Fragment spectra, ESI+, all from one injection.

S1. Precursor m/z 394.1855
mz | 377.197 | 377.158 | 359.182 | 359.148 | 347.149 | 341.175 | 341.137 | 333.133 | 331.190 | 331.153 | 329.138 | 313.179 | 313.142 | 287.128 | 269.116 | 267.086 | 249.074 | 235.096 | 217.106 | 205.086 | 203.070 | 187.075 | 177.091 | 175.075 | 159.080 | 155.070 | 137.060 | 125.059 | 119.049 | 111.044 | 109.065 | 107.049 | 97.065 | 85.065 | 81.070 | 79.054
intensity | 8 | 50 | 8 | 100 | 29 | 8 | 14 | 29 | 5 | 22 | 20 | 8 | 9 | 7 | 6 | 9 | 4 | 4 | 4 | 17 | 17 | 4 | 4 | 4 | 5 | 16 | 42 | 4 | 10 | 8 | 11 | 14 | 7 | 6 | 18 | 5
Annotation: Likely formula C20H24O7 ([M+NH4]+, ion C20H28NO7+). Observed at 437 s.
Peaks: 79.054 C6H7+; 81.070 C6H9+; 85.065 C5H9O+; 97.065 C6H9O+; 107.049 C7H7O+; 109.065 C7H9O+; 111.044 C6H7O2+; 119.049 C8H7O+; 137.060 C8H9O2+; 155.070 C8H11O3+; 159.080 C11H11O+; 187.075 C12H11O2+; 203.070 C12H11O3+; 205.086 C12H13O3+; 235.096 C13H15O4+; 267.086 C13H15O6+; 269.116 C17H17O3+; 287.128 C17H19O4+; 329.138 C19H21O5+; 333.133 C18H21O6+; 347.149 C19H23O6+; 359.148 C20H23O6+

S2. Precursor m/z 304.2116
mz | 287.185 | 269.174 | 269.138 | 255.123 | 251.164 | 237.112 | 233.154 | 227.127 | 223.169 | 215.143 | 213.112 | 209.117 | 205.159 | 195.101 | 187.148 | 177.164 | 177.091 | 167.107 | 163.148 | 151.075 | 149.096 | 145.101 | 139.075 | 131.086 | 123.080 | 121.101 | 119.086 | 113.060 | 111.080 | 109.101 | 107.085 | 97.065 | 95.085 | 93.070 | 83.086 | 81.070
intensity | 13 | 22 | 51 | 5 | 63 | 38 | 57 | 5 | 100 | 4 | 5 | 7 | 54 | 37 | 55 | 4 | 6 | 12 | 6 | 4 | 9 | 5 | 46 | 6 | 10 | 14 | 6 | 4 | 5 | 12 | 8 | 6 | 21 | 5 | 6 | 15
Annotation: Likely formula C15H26O5 ([M+NH4]+, ion C15H30NO5+). Observed at 435 s.
Peaks: 81.070 C6H9+; 83.086 C6H11+; 93.070 C7H9+; 95.085 C7H11+; 97.065 C6H9O+; 107.085 C8H11+; 109.101 C8H13+; 111.080 C7H11O+; 113.060 C6H9O2+; 119.086 C9H11+; 131.086 C10H11+; 139.075 C8H11O2+; 145.101 C11H13+; 149.096 C10H13O+; 163.148 C12H19+; 167.107 C10H15O2+; 187.148 C14H19+; 205.159 C14H21O+; 209.117 C12H17O3+; 215.143 C15H19O+; 223.169 C14H23O2+; 227.127 C12H19O4+; 233.154 C15H21O2+; 251.164 C15H23O3+; 269.174 C15H25O4+; 287.185 C15H27O5+

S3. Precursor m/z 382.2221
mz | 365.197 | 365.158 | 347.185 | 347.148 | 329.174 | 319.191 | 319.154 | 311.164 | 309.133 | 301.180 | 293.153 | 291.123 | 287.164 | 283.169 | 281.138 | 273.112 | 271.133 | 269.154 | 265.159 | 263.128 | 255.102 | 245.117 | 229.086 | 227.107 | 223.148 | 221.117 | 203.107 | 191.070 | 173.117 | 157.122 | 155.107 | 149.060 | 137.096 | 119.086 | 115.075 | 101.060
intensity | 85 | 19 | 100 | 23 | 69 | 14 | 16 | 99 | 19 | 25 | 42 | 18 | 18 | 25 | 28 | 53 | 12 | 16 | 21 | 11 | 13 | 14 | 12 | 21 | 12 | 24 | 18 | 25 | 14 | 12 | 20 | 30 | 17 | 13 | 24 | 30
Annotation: Likely formula C20H28O6 ([M+NH4]+, ion C20H32NO6+). Observed at 433 s.
Peaks: 101.060 C5H9O2+; 115.075 C6H11O2+; 119.086 C9H11+; 137.096 C9H13O+; 149.060 C9H9O2+; 155.107 C9H15O2+; 157.122 C9H17O2+; 173.117 C9H17O3+; 191.070 C11H11O3+; 203.107 C13H15O2+; 221.117 C13H17O3+; 223.148 C17H19+; 263.128 C15H19O4+; 265.159 C19H21O+; 269.154 C18H21O2+; 271.133 C17H19O3+; 281.138 C15H21O5+; 283.169 C19H23O2+; 287.164 C18H23O3+; 293.153 C20H21O2+; 301.180 C19H25O3+; 309.133 C16H21O6+; 311.164 C20H23O3+; 319.154 C18H23O5+; 319.191 C19H27O4+; 329.174 C20H25O4+; 347.185 C20H27O5+; 365.197 C20H29O6+

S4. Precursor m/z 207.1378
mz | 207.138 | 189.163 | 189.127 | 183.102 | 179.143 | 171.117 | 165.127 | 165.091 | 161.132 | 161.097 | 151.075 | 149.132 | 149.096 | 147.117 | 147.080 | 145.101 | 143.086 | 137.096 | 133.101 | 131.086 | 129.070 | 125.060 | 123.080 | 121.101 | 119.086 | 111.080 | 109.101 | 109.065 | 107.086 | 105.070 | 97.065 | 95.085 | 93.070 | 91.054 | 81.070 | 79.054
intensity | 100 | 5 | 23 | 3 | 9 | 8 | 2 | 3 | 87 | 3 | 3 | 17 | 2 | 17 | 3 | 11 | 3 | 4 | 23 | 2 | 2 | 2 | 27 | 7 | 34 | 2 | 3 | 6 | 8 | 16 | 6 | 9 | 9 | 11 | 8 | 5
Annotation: Composition C13H19O2+; not identified further. Observed at 438 s.
Peaks: 79.054 C6H7+; 81.070 C6H9+; 91.054 C7H7+; 93.070 C7H9+; 95.085 C7H11+; 97.065 C6H9O+; 105.070 C8H9+; 107.086 C8H11+; 109.065 C7H9O+; 119.086 C9H11+; 133.101 C10H13+; 137.096 C9H13O+; 145.101 C11H13+; 147.117 C11H15+; 149.132 C11H17+; 161.132 C12H17+; 171.117 C13H15+; 179.143 C12H19O+; 189.127 C13H17O+; 207.138 precursor

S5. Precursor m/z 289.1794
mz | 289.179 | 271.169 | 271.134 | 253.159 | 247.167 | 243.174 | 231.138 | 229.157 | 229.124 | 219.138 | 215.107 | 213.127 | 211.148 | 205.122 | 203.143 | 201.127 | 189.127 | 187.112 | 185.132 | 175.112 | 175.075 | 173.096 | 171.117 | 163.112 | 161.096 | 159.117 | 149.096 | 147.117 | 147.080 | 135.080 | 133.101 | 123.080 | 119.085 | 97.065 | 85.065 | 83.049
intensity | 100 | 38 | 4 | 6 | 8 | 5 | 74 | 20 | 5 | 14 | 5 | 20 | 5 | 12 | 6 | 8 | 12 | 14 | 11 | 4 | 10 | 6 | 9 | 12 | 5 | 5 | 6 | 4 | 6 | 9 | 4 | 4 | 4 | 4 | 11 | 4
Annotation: Composition C18H25O3+; not identified further. Observed at 433 s.
Peaks: 83.049 C5H7O+; 85.065 C5H9O+; 97.065 C6H9O+; 119.085 C9H11+; 133.101 C10H13+; 135.080 C9H11O+; 147.080 C10H11O+; 147.117 C11H15+; 149.096 C10H13O+; 159.117 C12H15+; 161.096 C11H13O+; 163.112 C11H15O+; 171.117 C13H15+; 173.096 C12H13O+; 175.075 C11H11O2+; 175.112 C12H15O+; 185.132 C14H17+; 187.112 C13H15O+; 189.127 C13H17O+; 201.127 C14H17O+; 203.143 C14H19O+; 205.122 C13H17O2+; 211.148 C16H19+; 213.127 C15H17O+; 215.107 C14H15O2+; 219.138 C14H19O2+; 231.138 C15H19O2+; 243.174 C17H23O+; 253.159 C18H21O+; 271.169 C18H23O2+; 289.179 precursor

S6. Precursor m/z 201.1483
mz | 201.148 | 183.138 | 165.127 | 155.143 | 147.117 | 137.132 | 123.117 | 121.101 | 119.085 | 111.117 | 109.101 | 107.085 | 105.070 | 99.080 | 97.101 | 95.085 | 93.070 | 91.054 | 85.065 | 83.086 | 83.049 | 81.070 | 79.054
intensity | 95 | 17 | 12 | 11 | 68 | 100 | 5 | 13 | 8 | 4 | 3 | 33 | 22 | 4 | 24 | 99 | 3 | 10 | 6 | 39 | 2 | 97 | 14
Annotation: Level 3: related to the [M+H-H2O]+ ion of Brassylic acid, O=C(O)CCCCCCCCCCCC(=O)O, with -C2H2 (-26.0157 Da). Ion formula C11H21O3+. The link is tentative. Observed at 437 s.
Peaks: 79.054 C6H7+; 81.070 C6H9+; 83.049 C5H7O+; 83.086 C6H11+; 85.065 C5H9O+; 91.054 C7H7+; 93.070 C7H9+; 95.085 C7H11+; 97.101 C7H13+; 99.080 C6H11O+; 105.070 C8H9+; 107.085 C8H11+; 109.101 C8H13+; 111.117 C8H15+; 119.085 C9H11+; 123.117 C9H15+; 137.132 C10H17+; 147.117 C11H15+; 155.143 C10H19O+; 165.127 C11H17O+; 183.138 C11H19O2+; 201.148 precursor

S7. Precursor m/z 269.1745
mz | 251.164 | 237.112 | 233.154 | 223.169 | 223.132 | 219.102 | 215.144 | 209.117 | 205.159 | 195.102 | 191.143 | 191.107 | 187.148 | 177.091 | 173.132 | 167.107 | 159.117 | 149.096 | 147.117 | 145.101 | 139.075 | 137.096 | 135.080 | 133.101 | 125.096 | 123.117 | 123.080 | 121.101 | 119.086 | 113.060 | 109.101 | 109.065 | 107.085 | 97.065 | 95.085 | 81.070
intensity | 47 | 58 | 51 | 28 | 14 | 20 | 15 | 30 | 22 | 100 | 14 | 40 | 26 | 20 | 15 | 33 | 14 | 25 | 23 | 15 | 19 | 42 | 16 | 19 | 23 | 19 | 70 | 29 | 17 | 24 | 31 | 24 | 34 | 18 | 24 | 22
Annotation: Composition C15H25O4+; not identified further. Co-elutes with S2, which gives this ion as a fragment: possibly formed in the source. Observed at 436 s.
Peaks: 81.070 C6H9+; 95.085 C7H11+; 97.065 C6H9O+; 107.085 C8H11+; 109.065 C7H9O+; 109.101 C8H13+; 113.060 C6H9O2+; 119.086 C9H11+; 123.117 C9H15+; 125.096 C8H13O+; 133.101 C10H13+; 135.080 C9H11O+; 137.096 C9H13O+; 139.075 C8H11O2+; 145.101 C11H13+; 147.117 C11H15+; 149.096 C10H13O+; 159.117 C12H15+; 167.107 C10H15O2+; 173.132 C13H17+; 187.148 C14H19+; 191.107 C12H15O2+; 191.143 C13H19O+; 195.102 C11H15O3+; 205.159 C14H21O+; 209.117 C12H17O3+; 215.144 C15H19O+; 223.169 C14H23O2+; 233.154 C15H21O2+; 251.164 C15H23O3+

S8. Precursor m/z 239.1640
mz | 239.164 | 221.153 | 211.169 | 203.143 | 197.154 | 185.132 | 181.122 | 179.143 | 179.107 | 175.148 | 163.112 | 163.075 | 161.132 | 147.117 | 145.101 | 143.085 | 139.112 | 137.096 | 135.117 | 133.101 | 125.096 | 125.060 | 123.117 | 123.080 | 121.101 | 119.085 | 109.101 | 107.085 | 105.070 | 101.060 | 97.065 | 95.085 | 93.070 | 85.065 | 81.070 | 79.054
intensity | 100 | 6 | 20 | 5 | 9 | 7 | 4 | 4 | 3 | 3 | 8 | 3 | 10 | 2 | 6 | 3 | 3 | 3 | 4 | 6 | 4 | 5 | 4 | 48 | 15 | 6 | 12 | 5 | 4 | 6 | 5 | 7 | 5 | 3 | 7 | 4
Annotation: Composition C14H23O3+; not identified further. Observed at 432 s.
Peaks: 79.054 C6H7+; 81.070 C6H9+; 85.065 C5H9O+; 93.070 C7H9+; 95.085 C7H11+; 97.065 C6H9O+; 101.060 C5H9O2+; 105.070 C8H9+; 107.085 C8H11+; 109.101 C8H13+; 119.085 C9H11+; 123.117 C9H15+; 125.060 C7H9O2+; 125.096 C8H13O+; 133.101 C10H13+; 135.117 C10H15+; 137.096 C9H13O+; 139.112 C9H15O+; 143.085 C11H11+; 145.101 C11H13+; 147.117 C11H15+; 161.132 C12H17+; 163.112 C11H15O+; 175.148 C13H19+; 179.107 C11H15O2+; 179.143 C12H19O+; 181.122 C11H17O2+; 185.132 C14H17+; 197.154 C12H21O2+; 203.143 C14H19O+; 211.169 C13H23O2+; 221.153 C14H21O2+; 239.164 precursor

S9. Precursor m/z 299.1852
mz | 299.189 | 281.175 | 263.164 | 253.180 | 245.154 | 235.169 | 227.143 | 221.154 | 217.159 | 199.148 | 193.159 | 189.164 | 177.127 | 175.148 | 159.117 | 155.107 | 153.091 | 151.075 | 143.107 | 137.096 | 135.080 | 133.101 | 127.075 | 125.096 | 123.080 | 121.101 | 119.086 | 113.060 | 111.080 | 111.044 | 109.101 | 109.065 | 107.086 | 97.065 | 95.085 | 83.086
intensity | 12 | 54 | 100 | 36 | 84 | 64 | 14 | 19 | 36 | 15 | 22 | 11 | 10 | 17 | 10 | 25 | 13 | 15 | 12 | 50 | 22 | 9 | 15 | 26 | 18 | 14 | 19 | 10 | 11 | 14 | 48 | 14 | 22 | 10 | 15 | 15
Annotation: Composition C16H27O5+; not identified further. Observed at 430 s.
Peaks: 83.086 C6H11+; 95.085 C7H11+; 97.065 C6H9O+; 107.086 C8H11+; 109.065 C7H9O+; 109.101 C8H13+; 111.044 C6H7O2+; 111.080 C7H11O+; 113.060 C6H9O2+; 119.086 C9H11+; 125.096 C8H13O+; 127.075 C7H11O2+; 133.101 C10H13+; 135.080 C9H11O+; 137.096 C9H13O+; 143.107 C8H15O2+; 151.075 C9H11O2+; 153.091 C9H13O2+; 155.107 C9H15O2+; 159.117 C12H15+; 175.148 C13H19+; 177.127 C12H17O+; 189.164 C14H21+; 193.159 C13H21O+; 199.148 C15H19+; 217.159 C15H21O+; 221.154 C14H21O2+; 227.143 C16H19O+; 235.169 C15H23O2+; 245.154 C16H21O2+; 253.180 C15H25O3+; 263.164 C16H23O3+; 281.175 C16H25O4+

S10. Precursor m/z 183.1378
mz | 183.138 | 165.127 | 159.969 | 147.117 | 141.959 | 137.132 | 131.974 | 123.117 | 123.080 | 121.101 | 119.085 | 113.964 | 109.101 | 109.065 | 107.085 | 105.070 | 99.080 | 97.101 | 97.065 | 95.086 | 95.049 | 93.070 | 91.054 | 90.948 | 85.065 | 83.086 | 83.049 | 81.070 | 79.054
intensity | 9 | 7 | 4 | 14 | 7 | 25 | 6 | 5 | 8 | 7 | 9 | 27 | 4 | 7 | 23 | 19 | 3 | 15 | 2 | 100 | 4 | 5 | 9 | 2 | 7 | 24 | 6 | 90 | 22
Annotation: Composition C11H19O2+; not identified further. Observed at 438 s.
Peaks: 79.054 C6H7+; 81.070 C6H9+; 83.049 C5H7O+; 83.086 C6H11+; 85.065 C5H9O+; 91.054 C7H7+; 93.070 C7H9+; 95.049 C6H7O+; 95.086 C7H11+; 97.101 C7H13+; 105.070 C8H9+; 107.085 C8H11+; 109.065 C7H9O+; 119.085 C9H11+; 123.117 C9H15+; 137.132 C10H17+; 147.117 C11H15+; 165.127 C11H17O+; 183.138 precursor

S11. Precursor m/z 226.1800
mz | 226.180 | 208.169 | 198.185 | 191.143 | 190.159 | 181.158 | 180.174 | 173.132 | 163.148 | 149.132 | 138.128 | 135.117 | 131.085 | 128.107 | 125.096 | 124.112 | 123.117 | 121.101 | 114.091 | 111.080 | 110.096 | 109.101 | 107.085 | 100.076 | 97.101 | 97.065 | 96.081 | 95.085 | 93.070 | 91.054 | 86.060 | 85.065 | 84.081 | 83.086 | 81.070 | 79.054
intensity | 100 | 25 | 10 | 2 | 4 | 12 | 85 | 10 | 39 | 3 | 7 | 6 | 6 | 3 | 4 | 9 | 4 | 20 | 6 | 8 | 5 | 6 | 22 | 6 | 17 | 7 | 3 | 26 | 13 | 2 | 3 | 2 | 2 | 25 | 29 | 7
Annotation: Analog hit: Brassylic acid | O=C(O)CCCCCCCCCCCC(=O)O | [M+H-H2O]+ | delta -0.9840 | +HN -O. That gives C13H24NO2+. Reads as O replaced by NH (such as acid to amide). The link is tentative. Observed at 441 s.
Peaks: 79.054 C6H7+; 81.070 C6H9+; 83.086 C6H11+; 84.081 C5H10N+; 85.065 C5H9O+; 91.054 C7H7+; 93.070 C7H9+; 95.085 C7H11+; 96.081 C6H10N+; 97.065 C6H9O+; 97.101 C7H13+; 100.076 C5H10NO+; 107.085 C8H11+; 109.101 C8H13+; 110.096 C7H12N+; 111.080 C7H11O+; 114.091 C6H12NO+; 123.117 C9H15+; 124.112 C8H14N+; 125.096 C8H13O+; 128.107 C7H14NO+; 131.085 C10H11+; 135.117 C10H15+; 138.128 C9H16N+; 149.132 C11H17+; 163.148 C12H19+; 173.132 C13H17+; 180.174 C12H22N+; 181.158 C12H21O+; 190.159 C13H20N+; 191.143 C13H19O+; 208.169 C13H22NO+; 226.180 precursor

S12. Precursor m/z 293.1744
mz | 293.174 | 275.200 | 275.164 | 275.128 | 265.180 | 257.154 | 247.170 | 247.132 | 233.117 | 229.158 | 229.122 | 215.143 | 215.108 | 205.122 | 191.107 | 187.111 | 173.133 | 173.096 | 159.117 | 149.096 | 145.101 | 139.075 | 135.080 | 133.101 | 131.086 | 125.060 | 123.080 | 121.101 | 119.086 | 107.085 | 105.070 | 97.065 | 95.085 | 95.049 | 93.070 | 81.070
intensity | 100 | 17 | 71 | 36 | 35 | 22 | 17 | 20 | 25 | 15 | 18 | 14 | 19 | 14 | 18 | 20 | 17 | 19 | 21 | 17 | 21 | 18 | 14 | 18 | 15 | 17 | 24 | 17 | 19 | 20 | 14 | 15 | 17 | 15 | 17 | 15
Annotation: Composition C17H25O4+; not identified further. Observed at 437 s.
Peaks: 81.070 C6H9+; 93.070 C7H9+; 95.049 C6H7O+; 95.085 C7H11+; 97.065 C6H9O+; 105.070 C8H9+; 107.085 C8H11+; 119.086 C9H11+; 125.060 C7H9O2+; 131.086 C10H11+; 133.101 C10H13+; 135.080 C9H11O+; 139.075 C8H11O2+; 145.101 C11H13+; 149.096 C10H13O+; 159.117 C12H15+; 173.096 C12H13O+; 173.133 C13H17+; 187.111 C13H15O+; 191.107 C12H15O2+; 205.122 C13H17O2+; 215.143 C15H19O+; 229.122 C15H17O2+; 229.158 C16H21O+; 233.117 C14H17O3+; 247.132 C15H19O3+; 247.170 C16H23O2+; 257.154 C17H21O2+; 265.180 C16H25O3+; 275.164 C17H23O3+; 293.174 precursor

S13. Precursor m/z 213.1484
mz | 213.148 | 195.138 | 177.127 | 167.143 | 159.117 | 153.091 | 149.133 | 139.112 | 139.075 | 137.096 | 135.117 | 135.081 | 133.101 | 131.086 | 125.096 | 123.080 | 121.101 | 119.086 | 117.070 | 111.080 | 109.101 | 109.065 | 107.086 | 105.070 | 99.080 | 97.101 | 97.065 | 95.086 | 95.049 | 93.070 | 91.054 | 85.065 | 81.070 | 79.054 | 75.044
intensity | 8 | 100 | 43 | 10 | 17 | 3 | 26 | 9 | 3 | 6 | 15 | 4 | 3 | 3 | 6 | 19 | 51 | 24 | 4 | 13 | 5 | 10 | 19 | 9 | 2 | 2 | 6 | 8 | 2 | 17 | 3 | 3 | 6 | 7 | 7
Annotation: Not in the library, but it fragments like Loliolide (CC1(C)CC(O)CC2(C)OC(=O)C=C12) offset by +16.0313 = +CH4. Likely C12H20O3, observed as [M+H]+. Treat the relationship as a lead only. Observed at 440 s.
Peaks: 79.054 C6H7+; 81.070 C6H9+; 91.054 C7H7+; 93.070 C7H9+; 95.049 C6H7O+; 95.086 C7H11+; 97.101 C7H13+; 99.080 C6H11O+; 105.070 C8H9+; 107.086 C8H11+; 109.065 C7H9O+; 109.101 C8H13+; 111.080 C7H11O+; 119.086 C9H11+; 125.096 C8H13O+; 131.086 C10H11+; 133.101 C10H13+; 135.081 C9H11O+; 135.117 C10H15+; 137.096 C9H13O+; 139.075 C8H11O2+; 139.112 C9H15O+; 149.133 C11H17+; 153.091 C9H13O2+; 159.117 C12H15+; 167.143 C11H19O+; 177.127 C12H17O+; 195.138 C12H19O2+; 213.148 precursor

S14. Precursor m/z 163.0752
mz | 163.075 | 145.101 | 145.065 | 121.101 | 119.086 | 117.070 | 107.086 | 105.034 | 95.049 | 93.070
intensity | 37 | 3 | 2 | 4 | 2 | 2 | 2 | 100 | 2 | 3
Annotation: Composition C10H11O2+; not identified further. Observed at 429 s.
Peaks: 105.034 C7H5O+; 163.075 precursor

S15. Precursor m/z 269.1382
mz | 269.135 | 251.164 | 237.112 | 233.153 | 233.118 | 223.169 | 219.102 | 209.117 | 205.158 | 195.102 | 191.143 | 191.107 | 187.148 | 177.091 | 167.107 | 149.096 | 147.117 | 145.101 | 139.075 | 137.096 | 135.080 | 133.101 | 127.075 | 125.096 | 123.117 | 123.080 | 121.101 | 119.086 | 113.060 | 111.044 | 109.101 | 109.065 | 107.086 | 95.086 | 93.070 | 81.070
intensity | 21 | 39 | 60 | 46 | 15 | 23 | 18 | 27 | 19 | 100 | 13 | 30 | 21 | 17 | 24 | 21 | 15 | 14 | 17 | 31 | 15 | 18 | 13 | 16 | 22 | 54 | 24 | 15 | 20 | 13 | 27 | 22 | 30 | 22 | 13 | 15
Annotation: Composition C14H21O5+; not identified further. May be an in-source fragment. Observed at 436 s.
Peaks: 81.070 C6H9+; 93.070 C7H9+; 95.086 C7H11+; 107.086 C8H11+; 109.065 C7H9O+; 109.101 C8H13+; 111.044 C6H7O2+; 113.060 C6H9O2+; 119.086 C9H11+; 123.117 C9H15+; 125.096 C8H13O+; 127.075 C7H11O2+; 133.101 C10H13+; 135.080 C9H11O+; 137.096 C9H13O+; 139.075 C8H11O2+; 145.101 C11H13+; 147.117 C11H15+; 149.096 C10H13O+; 167.107 C10H15O2+; 177.091 C11H13O2+; 191.107 C12H15O2+; 191.143 C13H19O+; 195.102 C11H15O3+; 209.117 C12H17O3+; 219.102 C13H15O3+; 233.118 C14H17O3+; 237.112 C13H17O4+; 269.135 precursor

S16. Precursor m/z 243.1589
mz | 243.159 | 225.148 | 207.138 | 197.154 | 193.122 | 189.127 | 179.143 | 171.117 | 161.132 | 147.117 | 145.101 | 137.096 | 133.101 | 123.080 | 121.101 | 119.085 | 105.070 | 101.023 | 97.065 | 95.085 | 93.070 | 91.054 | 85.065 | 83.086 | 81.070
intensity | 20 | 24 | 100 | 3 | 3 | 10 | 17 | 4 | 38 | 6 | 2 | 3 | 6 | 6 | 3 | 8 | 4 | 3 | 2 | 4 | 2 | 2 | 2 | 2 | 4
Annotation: Composition C13H23O4+; not identified further. Observed at 439 s.
Peaks: 95.085 C7H11+; 119.085 C9H11+; 133.101 C10H13+; 147.117 C11H15+; 161.132 C12H17+; 179.143 C12H19O+; 189.127 C13H17O+; 207.138 C13H19O2+; 225.148 C13H21O3+; 243.159 precursor

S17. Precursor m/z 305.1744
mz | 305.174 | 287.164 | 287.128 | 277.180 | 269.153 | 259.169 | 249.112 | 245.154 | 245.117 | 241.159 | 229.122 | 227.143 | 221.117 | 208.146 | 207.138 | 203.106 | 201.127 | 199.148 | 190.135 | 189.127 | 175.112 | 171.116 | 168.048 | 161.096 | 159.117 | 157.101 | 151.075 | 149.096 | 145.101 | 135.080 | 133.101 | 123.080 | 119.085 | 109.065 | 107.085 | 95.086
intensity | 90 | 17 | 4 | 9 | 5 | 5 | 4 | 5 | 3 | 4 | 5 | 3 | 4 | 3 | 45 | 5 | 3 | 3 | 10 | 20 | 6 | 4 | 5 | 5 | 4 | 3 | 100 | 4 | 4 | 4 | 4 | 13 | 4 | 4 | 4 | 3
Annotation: Composition C18H25O4+; not identified further. Observed at 427 s.
Peaks: 107.085 C8H11+; 119.085 C9H11+; 135.080 C9H11O+; 149.096 C10H13O+; 151.075 C9H11O2+; 159.117 C12H15+; 161.096 C11H13O+; 175.112 C12H15O+; 189.127 C13H17O+; 190.135 C13H18O+•; 203.106 C13H15O2+; 207.138 C13H19O2+; 229.122 C15H17O2+; 245.154 C16H21O2+; 259.169 C17H23O2+; 269.153 C18H21O2+; 277.180 C17H25O3+; 287.164 C18H23O3+; 305.174 precursor

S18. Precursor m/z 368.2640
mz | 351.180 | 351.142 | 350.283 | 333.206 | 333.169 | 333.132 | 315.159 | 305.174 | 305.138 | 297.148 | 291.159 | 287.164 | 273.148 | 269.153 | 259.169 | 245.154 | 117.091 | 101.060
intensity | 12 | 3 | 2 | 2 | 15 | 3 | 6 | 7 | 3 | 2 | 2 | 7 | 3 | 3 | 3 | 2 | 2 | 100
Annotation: Likely formula C17H34O7 ([M+NH4]+, ion C17H38NO7+). Observed at 430 s.
Peaks: 101.060 C5H9O2+

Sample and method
Source given for the study: environmental samples
Acquired on: Q Exactive
Run details: extract: solid phase extraction (PPL); setting: pier surface seawater; material: surface seawater dissolved organic matter
Title: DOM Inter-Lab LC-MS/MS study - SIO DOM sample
